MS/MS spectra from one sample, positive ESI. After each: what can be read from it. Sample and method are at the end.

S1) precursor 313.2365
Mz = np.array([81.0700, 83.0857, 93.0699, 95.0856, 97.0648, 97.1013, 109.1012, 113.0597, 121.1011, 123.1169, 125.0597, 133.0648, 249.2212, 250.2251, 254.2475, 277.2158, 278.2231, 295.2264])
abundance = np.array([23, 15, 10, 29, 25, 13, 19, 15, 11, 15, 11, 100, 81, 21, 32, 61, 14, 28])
ion = ["C6H9+", "C6H11+", "C7H9+", "C7H11+", "C6H9O+", "C7H13+", "C8H13+", "C6H9O2+", "", "", "C7H9O2+ (C11H24O2 lost)", "C9H9O+ (C9H24O3 lost)", "C17H29O+ (CH2O2 + H2O lost)", "", "", "C18H29O2+ (2 H2O lost)", "C18H30O2+•", "C18H31O3+ (H2O lost)"]
Result: Ion formula C18H33O4+; adduct and structure open. It comes off at 5.2 min.

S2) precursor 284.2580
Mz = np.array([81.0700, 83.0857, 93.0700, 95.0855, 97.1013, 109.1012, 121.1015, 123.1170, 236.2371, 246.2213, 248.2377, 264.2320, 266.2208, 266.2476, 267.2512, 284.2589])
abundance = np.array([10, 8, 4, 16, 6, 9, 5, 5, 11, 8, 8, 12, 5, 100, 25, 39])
ion = ["C6H9+", "C6H11+", "C7H9+ (C10H25NO2 lost)", "C7H11+ (C10H23NO2 lost)", "C7H13+ (C10H21NO2 lost)", "C8H13+ (C9H21NO2 lost)", "", "", "C16H30N+ (CH4O2 lost)", "", "C17H30N+ (2 H2O lost)", "", "", "C17H32NO+ (H2O lost)", "", "precursor"]
Result: Ion formula C17H34NO2+; adduct and structure open. It comes off at 4.7 min.

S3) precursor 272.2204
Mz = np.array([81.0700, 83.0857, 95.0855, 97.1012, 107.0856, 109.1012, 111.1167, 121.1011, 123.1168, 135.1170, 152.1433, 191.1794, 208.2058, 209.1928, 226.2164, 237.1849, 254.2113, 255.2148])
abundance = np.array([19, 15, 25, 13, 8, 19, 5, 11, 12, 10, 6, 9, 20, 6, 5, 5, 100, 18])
ion = ["C6H9+ (C9H21NO3 lost)", "C6H11+ (C9H19NO3 lost)", "C7H11+ (C8H19NO3 lost)", "C7H13+ (C8H17NO3 lost)", "C8H11+ (C7H19NO3 lost)", "C8H13+ (C7H17NO3 lost)", "C8H15+ (C7H15NO3 lost)", "", "", "", "C10H18N+ (C5H12O3 lost)", "C14H23+ (CH7NO3 lost)", "C14H26N+ (CH2O2 + H2O lost)", "", "C14H28NO+ (CH2O2 lost)", "C15H25O2+ (H2O + NH3 lost)", "C15H28NO2+ (H2O lost)", ""]
Result: C15H30NO3+; most likely C15H29NO3 as [M+H]+. No structure assigned. It comes off at 4.8 min.
Ranked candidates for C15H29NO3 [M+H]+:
- 15-amino-15-oxopentadecanoic acid, NC(=O)CCCCCCCCCCCCCC(=O)O (in silico): 0.16
- something else: 0.84

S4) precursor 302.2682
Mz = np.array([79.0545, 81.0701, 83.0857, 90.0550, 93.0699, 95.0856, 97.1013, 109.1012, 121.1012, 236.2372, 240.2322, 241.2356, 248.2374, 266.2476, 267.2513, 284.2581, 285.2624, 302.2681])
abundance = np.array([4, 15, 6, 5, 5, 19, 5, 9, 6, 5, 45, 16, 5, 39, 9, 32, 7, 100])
ion = ["C6H7+", "C6H9+", "C6H11+", "C3H8NO2+", "C7H9+", "C7H11+", "C7H13+", "C8H13+ (C9H23NO3 lost)", "", "C16H30N+ (CH6O3 lost)", "C15H30NO+ (C2H6O2 lost)", "", "C17H30N+ (3 H2O lost)", "C17H32NO+ (2 H2O lost)", "", "C17H34NO2+ (H2O lost)", "", "precursor"]
Result: Ion formula C17H36NO3+; adduct and structure open. It comes off at 5.0 min.

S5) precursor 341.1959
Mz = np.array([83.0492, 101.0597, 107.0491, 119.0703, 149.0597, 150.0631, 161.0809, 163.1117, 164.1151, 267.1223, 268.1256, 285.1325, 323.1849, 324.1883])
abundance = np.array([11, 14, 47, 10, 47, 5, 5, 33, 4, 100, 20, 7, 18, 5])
ion = ["C5H7O+", "C5H9O2+", "C7H7O+", "C5H11O3+", "C9H9O2+ (C9H20O4 lost)", "", "C7H13O4+ (C11H16O2 lost)", "C11H15O+ (C7H14O5 lost)", "", "C14H19O5+ (C4H10O lost)", "", "C14H21O6+ (C4H8 lost)", "C18H27O5+ (H2O lost)", ""]
Result: Ion formula C18H29O6+; adduct and structure open. Likely class: Benzene and substituted derivatives. It comes off at 5.1 min.

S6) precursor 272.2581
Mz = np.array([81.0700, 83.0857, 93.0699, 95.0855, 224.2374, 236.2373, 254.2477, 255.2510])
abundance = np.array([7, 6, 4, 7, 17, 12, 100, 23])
ion = ["C6H9+ (C10H25NO2 lost)", "C6H11+ (C10H23NO2 lost)", "C7H9+ (C9H25NO2 lost)", "C7H11+ (C9H23NO2 lost)", "C15H30N+ (CH4O2 lost)", "C16H30N+ (2 H2O lost)", "C16H32NO+ (H2O lost)", ""]
Result: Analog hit: SPB 18:1;O2 | [M+H]+ | delta -28.0313 | -C2H4. 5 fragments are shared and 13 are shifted. So [M+H]+ of C16H33NO2. The formula is firmer than the structure. It comes off at 5.2 min.

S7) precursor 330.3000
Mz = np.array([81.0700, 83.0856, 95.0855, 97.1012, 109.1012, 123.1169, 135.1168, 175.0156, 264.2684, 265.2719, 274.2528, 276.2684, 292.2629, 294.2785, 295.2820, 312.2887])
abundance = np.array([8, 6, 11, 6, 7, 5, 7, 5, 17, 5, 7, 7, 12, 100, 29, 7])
ion = ["C6H9+", "C6H11+", "C7H11+", "C7H13+", "C8H13+", "", "", "", "C18H34N+ (CH6O3 lost)", "", "", "C19H34N+ (3 H2O lost)", "", "C19H36NO+ (2 H2O lost)", "", "C19H38NO2+ (H2O lost)"]
Result: Ion formula C19H40NO3+; adduct and structure open. It comes off at 5.3 min.

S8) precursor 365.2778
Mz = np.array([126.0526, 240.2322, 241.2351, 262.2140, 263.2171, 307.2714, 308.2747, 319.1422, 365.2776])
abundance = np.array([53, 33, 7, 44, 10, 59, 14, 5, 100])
ion = ["C4H9NNaO2+", "C15H30NO+ (C4H8NNaO2 lost)", "", "C15H29NNaO+ (C4H9NO2 lost)", "", "C17H36N2NaO+ (C2H2O2 lost)", "", "", "precursor"]
Result: Lauramidopropyl betaine, CCCCCCCCCCCC(=O)NCCC[N+](C)(C)CC(=O)[O-] or a close isomer (C19H38N2O3, [M+Na]+). Likely class: Carboxylic acids and derivatives. It comes off at 4.7 min.
Ranked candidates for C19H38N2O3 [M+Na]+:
- Lauramidopropyl betaine, CCCCCCCCCCCC(=O)NCCC[N+](C)(C)CC(=O)[O-]: 0.92
- something else: 0.08

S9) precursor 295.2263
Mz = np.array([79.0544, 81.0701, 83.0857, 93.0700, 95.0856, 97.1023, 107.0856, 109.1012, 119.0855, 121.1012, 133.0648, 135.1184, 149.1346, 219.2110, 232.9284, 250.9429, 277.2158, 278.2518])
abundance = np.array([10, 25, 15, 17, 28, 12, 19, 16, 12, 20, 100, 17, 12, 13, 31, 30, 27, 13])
ion = ["C6H7+", "C6H9+", "C6H11+", "C7H9+", "C7H11+", "", "C8H11+ (C10H20O3 lost)", "C8H13+ (C10H18O3 lost)", "C9H11+ (C9H20O3 lost)", "", "C9H9O+ (C9H22O2 lost)", "", "", "C16H27+ (C2H4O3 lost)", "", "", "C18H29O2+ (H2O lost)", ""]
Result: Ion formula C18H31O3+; adduct and structure open. It comes off at 4.9 min.

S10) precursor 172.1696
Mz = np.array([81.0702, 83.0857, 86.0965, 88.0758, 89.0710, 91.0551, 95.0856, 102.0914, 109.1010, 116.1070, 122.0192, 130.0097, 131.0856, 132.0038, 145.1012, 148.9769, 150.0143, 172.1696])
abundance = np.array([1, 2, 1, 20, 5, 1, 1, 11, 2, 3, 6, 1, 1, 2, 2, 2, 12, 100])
ion = ["C6H9+ (C4H13NO lost)", "C6H11+ (C4H11NO lost)", "C5H12N+ (C5H10O lost)", "C4H10NO+ (C6H12 lost)", "", "", "C7H11+ (C3H11NO lost)", "C5H12NO+ (C5H10 lost)", "C8H13+ (C2H9NO lost)", "C6H14NO+ (C4H8 lost)", "", "", "", "", "", "", "", "precursor"]
Result: C10H22NO+; most likely C10H21NO as [M+H]+. No structure assigned. It comes off at 4.9 min.
Ranked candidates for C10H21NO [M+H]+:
- Decanamide, CCCCCCCCCC(N)=O: 0.18
- something else: 0.82

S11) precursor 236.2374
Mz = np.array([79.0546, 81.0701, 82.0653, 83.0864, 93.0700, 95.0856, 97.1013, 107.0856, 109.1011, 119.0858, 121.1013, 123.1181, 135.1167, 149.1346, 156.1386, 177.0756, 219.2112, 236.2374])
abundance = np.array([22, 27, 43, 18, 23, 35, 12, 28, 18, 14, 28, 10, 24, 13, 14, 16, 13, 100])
ion = ["C6H7+ (C10H23N lost)", "C6H9+ (C10H21N lost)", "C5H8N+ (C11H22 lost)", "C6H11+ (C10H19N lost)", "C7H9+ (C9H21N lost)", "C7H11+ (C9H19N lost)", "C7H13+ (C9H17N lost)", "C8H11+ (C8H19N lost)", "C8H13+ (C8H17N lost)", "C9H11+ (C7H19N lost)", "", "", "", "", "", "", "C16H27+ (NH3 lost)", "precursor"]
Result: Ion formula C16H30N+; adduct and structure open. It comes off at 4.8 min.

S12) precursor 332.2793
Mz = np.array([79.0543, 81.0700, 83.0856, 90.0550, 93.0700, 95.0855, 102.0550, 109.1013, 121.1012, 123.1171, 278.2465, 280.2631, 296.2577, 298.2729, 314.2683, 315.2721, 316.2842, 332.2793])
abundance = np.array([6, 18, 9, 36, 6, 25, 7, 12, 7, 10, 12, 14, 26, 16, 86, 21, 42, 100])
ion = ["C6H7+", "C6H9+", "C6H11+", "C3H8NO2+", "C7H9+", "C7H11+", "C4H8NO2+", "C8H13+", "", "", "C18H32NO+ (3 H2O lost)", "", "C18H34NO2+ (2 H2O lost)", "", "C18H36NO3+ (H2O lost)", "", "", "precursor"]
Result: Ion formula C18H38NO4+; adduct and structure open. It comes off at 4.8 min.

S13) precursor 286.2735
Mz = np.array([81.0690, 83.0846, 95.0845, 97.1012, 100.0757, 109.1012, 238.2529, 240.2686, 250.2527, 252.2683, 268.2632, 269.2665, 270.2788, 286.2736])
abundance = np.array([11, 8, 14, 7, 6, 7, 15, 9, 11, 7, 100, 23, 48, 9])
ion = ["C6H9+", "C6H11+", "", "C7H13+ (C10H23NO2 lost)", "C5H10NO+ (C12H26O lost)", "C8H13+ (C9H23NO2 lost)", "C16H32N+ (CH4O2 lost)", "C16H34N+ (CH2O2 lost)", "C17H32N+ (2 H2O lost)", "", "C17H34NO+ (H2O lost)", "", "", "precursor"]
Result: Ion formula C17H36NO2+; adduct and structure open. It comes off at 5.6 min.

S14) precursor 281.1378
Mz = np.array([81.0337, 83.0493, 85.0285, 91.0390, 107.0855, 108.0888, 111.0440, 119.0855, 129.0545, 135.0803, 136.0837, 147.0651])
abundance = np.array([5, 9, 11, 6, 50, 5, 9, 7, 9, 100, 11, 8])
ion = ["C5H5O+", "C5H7O+ (C10H14O4 lost)", "C4H5O2+ (C11H16O3 lost)", "C3H7O3+ (C12H14O2 lost)", "C8H11+ (C7H10O5 lost)", "", "C6H7O2+ (C9H14O3 lost)", "C9H11+ (C6H10O5 lost)", "C6H9O3+ (C9H12O2 lost)", "C9H11O+ (C6H10O4 lost)", "", "C6H11O4+ (C9H10O lost)"]
Result: Ion formula C15H21O5+; adduct and structure open. It comes off at 5.4 min.
Ranked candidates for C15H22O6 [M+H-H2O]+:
- Cc1ccc(C2OC(CO)C(O)C(C(O)CO)O2)cc1C: 0.09
- Cc1ccc(C2OCC(O)C(C(O)C(O)CO)O2)c(C)c1: 0.05
- something else: 0.86

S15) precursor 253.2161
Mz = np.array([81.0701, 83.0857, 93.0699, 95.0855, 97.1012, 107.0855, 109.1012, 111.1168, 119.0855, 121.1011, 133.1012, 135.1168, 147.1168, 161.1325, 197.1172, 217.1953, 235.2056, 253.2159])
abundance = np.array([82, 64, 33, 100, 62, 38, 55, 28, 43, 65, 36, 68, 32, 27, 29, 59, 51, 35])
ion = ["C6H9+ (C10H20O2 lost)", "C6H11+ (C10H18O2 lost)", "C7H9+ (C9H20O2 lost)", "C7H11+ (C9H18O2 lost)", "C7H13+ (C9H16O2 lost)", "C8H11+ (C8H18O2 lost)", "C8H13+ (C8H16O2 lost)", "C8H15+ (C8H14O2 lost)", "C9H11+ (C7H18O2 lost)", "", "C10H13+ (C6H16O2 lost)", "", "", "", "", "C16H25+ (2 H2O lost)", "C16H27O+ (H2O lost)", "precursor"]
Result: Ion formula C16H29O2+; adduct and structure open. It comes off at 5.5 min.

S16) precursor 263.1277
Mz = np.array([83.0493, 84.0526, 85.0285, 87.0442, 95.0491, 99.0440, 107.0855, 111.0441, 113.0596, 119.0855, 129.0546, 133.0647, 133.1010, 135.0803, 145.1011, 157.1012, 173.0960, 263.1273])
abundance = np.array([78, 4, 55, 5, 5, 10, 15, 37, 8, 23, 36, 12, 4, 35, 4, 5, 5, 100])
ion = ["C5H7O+ (C10H12O3 lost)", "", "C4H5O2+ (C11H14O2 lost)", "C4H7O2+ (C11H12O2 lost)", "C6H7O+ (C9H12O3 lost)", "C5H7O2+ (C10H12O2 lost)", "C8H11+ (C7H8O4 lost)", "C6H7O2+ (C9H12O2 lost)", "C6H9O2+ (C9H10O2 lost)", "C9H11+ (C6H8O4 lost)", "C6H9O3+ (C9H10O lost)", "C9H9O+ (C6H10O3 lost)", "C10H13+ (C5H6O4 lost)", "C9H11O+ (C6H8O3 lost)", "C11H13+ (C4H6O4 lost)", "C12H13+ (C3H6O4 lost)", "C12H13O+ (C3H6O3 lost)", "precursor"]
Result: Ion formula C15H19O4+; adduct and structure open. It comes off at 5.3 min.

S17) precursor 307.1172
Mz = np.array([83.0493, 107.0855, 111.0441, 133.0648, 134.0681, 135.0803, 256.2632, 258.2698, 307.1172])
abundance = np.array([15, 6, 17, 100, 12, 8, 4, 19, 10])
ion = ["C5H7O+", "C8H11+", "C6H7O2+ (C10H12O4 lost)", "C9H9O+ (C7H10O5 lost)", "", "C9H11O+ (C7H8O5 lost)", "", "", "precursor"]
Result: Ion formula C16H19O6+; adduct and structure open. It comes off at 5.3 min.

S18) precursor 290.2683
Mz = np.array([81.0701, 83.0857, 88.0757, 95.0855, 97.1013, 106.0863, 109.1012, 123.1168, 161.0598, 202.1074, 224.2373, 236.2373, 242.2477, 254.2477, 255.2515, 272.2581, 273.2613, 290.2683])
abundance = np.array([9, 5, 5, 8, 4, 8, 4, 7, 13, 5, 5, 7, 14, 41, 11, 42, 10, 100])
ion = ["C6H9+", "C6H11+", "C4H10NO+", "C7H11+ (C9H25NO3 lost)", "C7H13+ (C9H23NO3 lost)", "C4H12NO2+ (C12H24O lost)", "C8H13+ (C8H23NO3 lost)", "", "", "", "C15H30N+ (CH6O3 lost)", "C16H30N+ (3 H2O lost)", "C15H32NO+ (CH4O2 lost)", "C16H32NO+ (2 H2O lost)", "", "C16H34NO2+ (H2O lost)", "", "precursor"]
Result: Ion formula C16H36NO3+; adduct and structure open. It comes off at 5.0 min.

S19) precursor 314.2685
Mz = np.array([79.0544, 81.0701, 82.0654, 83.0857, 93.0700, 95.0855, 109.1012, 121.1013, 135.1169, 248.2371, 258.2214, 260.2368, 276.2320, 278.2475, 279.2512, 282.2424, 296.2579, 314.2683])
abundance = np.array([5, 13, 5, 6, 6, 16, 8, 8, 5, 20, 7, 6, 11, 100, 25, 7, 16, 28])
ion = ["C6H7+", "C6H9+", "C5H8N+", "C6H11+", "C7H9+", "C7H11+", "C8H13+", "", "", "C17H30N+ (CH6O3 lost)", "", "C18H30N+ (3 H2O lost)", "", "C18H32NO+ (2 H2O lost)", "", "C17H32NO2+ (CH4O lost)", "C18H34NO2+ (H2O lost)", "precursor"]
Result: Ion formula C18H36NO3+; adduct and structure open. It comes off at 4.8 min.

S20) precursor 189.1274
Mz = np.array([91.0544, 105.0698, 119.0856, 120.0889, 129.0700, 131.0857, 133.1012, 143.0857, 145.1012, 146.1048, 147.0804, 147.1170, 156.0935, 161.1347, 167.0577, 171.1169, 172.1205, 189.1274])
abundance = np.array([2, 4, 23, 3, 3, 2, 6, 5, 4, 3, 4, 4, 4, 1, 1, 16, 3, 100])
ion = ["C7H7+ (C6H10O lost)", "C8H9+ (C5H8O lost)", "C9H11+ (C4H6O lost)", "", "C10H9+ (C3H8O lost)", "C10H11+ (C3H6O lost)", "C10H13+ (C3H4O lost)", "C11H11+ (C2H6O lost)", "C11H13+ (C2H4O lost)", "", "C10H11O+ (C3H6 lost)", "C11H15+ (C2H2O lost)", "C12H12+•", "", "", "C13H15+ (H2O lost)", "", "precursor"]
Result: Ion formula C13H17O+; adduct and structure open. It comes off at 5.6 min.

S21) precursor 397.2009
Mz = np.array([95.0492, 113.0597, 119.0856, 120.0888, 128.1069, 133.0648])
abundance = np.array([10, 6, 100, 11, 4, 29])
ion = ["C6H7O+", "C6H9O2+", "C9H11+", "", "", "C9H9O+"]
Result: Ion formula C24H29O5+; adduct and structure open. It comes off at 5.8 min.
Ranked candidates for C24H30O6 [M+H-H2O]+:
- Dimethyldibenzylidene sorbitol, Cc1ccc(C2OC3COC(c4ccc(C)c(C)c4)OC3C(C(O)CO)O2)cc1C: 0.21
- Cc1ccc(C)c(C2OC3COC(c4cc(C)ccc4C)OC3C(C(O)CO)O2)c1: 0.07
- something else: 0.72

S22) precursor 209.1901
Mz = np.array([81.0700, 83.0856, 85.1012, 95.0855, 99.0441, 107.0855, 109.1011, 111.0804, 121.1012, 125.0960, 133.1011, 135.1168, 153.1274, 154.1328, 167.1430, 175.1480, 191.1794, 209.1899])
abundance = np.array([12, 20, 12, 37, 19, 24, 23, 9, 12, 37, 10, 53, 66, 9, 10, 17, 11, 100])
ion = ["C6H9+ (C8H16O lost)", "C6H11+ (C8H14O lost)", "C6H13+ (C8H12O lost)", "C7H11+ (C7H14O lost)", "", "C8H11+ (C6H14O lost)", "C8H13+ (C6H12O lost)", "C7H11O+ (C7H14 lost)", "", "C8H13O+ (C6H12 lost)", "", "", "C10H17O+ (C4H8 lost)", "", "C11H19O+ (C3H6 lost)", "C13H19+ (CH6O lost)", "C14H23+ (H2O lost)", "precursor"]
Result: Ion formula C14H25O+; adduct and structure open. It comes off at 5.1 min.

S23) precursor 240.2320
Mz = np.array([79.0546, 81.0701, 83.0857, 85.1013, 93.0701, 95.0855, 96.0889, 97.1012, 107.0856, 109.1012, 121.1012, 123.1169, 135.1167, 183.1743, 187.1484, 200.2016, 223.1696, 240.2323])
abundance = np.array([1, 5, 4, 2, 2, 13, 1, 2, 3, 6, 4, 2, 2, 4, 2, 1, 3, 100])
ion = ["C6H7+ (C9H23NO lost)", "C6H9+ (C9H21NO lost)", "C6H11+ (C9H19NO lost)", "C6H13+ (C9H17NO lost)", "C7H9+ (C8H21NO lost)", "C7H11+ (C8H19NO lost)", "", "C7H13+ (C8H17NO lost)", "C8H11+ (C7H19NO lost)", "C8H13+ (C7H17NO lost)", "", "", "", "C12H23O+ (C3H7N lost)", "", "C12H26NO+ (C3H4 lost)", "", "precursor"]
Result: Ion formula C15H30NO+; adduct and structure open. It comes off at 4.7 min.

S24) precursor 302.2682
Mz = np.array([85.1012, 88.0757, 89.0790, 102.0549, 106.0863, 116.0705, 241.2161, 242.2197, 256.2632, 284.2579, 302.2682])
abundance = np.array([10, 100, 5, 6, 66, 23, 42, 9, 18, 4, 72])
ion = ["C6H13+", "C4H10NO+", "", "", "C4H12NO2+ (C13H24O lost)", "", "C15H29O2+ (C2H7NO lost)", "", "", "C17H34NO2+ (H2O lost)", "precursor"]
Result: Level 3: related to the [M+H]+ ion of Lauryl diethanolamide, CCCCCCCCCCCC(=O)N(CCO)CCO, with +CH2 (+14.0157 Da). (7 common, 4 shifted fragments) So [M+H]+ of C17H35NO3. Treat the relationship as a lead only. It comes off at 5.5 min.

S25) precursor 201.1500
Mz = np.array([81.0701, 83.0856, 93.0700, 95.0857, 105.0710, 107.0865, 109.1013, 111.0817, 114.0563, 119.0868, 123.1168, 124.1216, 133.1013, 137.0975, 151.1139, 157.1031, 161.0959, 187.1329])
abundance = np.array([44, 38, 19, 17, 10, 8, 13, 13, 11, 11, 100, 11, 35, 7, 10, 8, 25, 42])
ion = ["C6H9+ (C5H12O3 lost)", "C6H11+ (C5H10O3 lost)", "C7H9+ (C4H12O3 lost)", "C7H11+ (C4H10O3 lost)", "", "C8H11+ (C3H10O3 lost)", "C8H13+ (C3H8O3 lost)", "", "", "", "", "", "C10H13+ (CH8O3 lost)", "", "", "", "", "C10H19O3+ (CH2 lost)"]
Result: C11H21O3+; most likely C11H20O3 as [M+H]+. No structure assigned. It comes off at 4.7 min.
Ranked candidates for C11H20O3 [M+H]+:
- Methyl 9-oxodecanoate, COC(=O)CCCCCCCC(C)=O: 0.43
- methyl (2S,4S,6R)-2,4,6-trimethyl-7-oxoheptanoate, COC(=O)C(C)CC(C)CC(C)C=O: 0.05
- something else: 0.52

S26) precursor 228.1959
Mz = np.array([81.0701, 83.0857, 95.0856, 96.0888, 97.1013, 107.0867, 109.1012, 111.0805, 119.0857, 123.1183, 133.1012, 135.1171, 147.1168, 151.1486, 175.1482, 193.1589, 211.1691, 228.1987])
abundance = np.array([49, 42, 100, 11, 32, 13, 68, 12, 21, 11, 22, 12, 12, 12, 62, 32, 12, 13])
ion = ["C6H9+ (C7H17NO2 lost)", "C6H11+ (C7H15NO2 lost)", "C7H11+ (C6H15NO2 lost)", "", "C7H13+ (C6H13NO2 lost)", "", "C8H13+ (C5H13NO2 lost)", "C7H11O+ (C6H15NO lost)", "C9H11+ (C4H15NO2 lost)", "", "C10H13+ (C3H13NO2 lost)", "", "C11H15+ (C2H11NO2 lost)", "C11H19+ (C2H7NO2 lost)", "C13H19+ (2 H2O + NH3 lost)", "C13H21O+ (H2O + NH3 lost)", "C13H23O2+ (NH3 lost)", ""]
Result: Ion formula C13H26NO2+; adduct and structure open. Likely class: Fatty Acyls. It comes off at 4.7 min.

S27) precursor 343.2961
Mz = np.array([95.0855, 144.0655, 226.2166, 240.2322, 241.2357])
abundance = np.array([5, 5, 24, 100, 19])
ion = ["C7H11+", "C6H10NO3+ (C13H29N lost)", "C14H28NO+ (C5H11NO2 lost)", "C15H30NO+ (C4H9NO2 lost)", ""]
Result: Ion formula C19H39N2O3+; adduct and structure open. Likely class: Carboxylic acids and derivatives. It comes off at 4.8 min.

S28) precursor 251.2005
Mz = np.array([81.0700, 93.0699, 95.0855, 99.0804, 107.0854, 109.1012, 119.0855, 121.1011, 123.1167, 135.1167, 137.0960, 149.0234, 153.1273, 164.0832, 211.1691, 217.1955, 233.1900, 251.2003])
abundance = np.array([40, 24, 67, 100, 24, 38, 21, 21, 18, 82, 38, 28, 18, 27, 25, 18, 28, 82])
ion = ["C6H9+ (C10H18O2 lost)", "C7H9+ (C9H18O2 lost)", "C7H11+ (C9H16O2 lost)", "C6H11O+ (C10H16O lost)", "C8H11+ (C8H16O2 lost)", "C8H13+ (C8H14O2 lost)", "C9H11+ (C7H16O2 lost)", "", "", "", "C9H13O+ (C7H14O lost)", "", "C10H17O+ (C6H10O lost)", "", "C13H23O2+ (C3H4 lost)", "", "C16H25O+ (H2O lost)", "precursor"]
Result: Ion formula C16H27O2+; adduct and structure open. It comes off at 5.8 min.

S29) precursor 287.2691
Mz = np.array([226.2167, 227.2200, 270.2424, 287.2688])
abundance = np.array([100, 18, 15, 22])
ion = ["C14H28NO+ (C2H7NO lost)", "", "C16H32NO2+ (NH3 lost)", "precursor"]
Result: C16H35N2O2+; most likely C16H34N2O2 as [M+H]+. No structure assigned. It comes off at 4.7 min.

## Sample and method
Listed for the study as a whole: Homo sapiens, Propionibacterium acnes
Acquired on: Q Exactive
Preparation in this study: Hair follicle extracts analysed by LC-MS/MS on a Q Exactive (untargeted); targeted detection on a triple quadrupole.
Project: hair follicles propimycin detection
MassIVE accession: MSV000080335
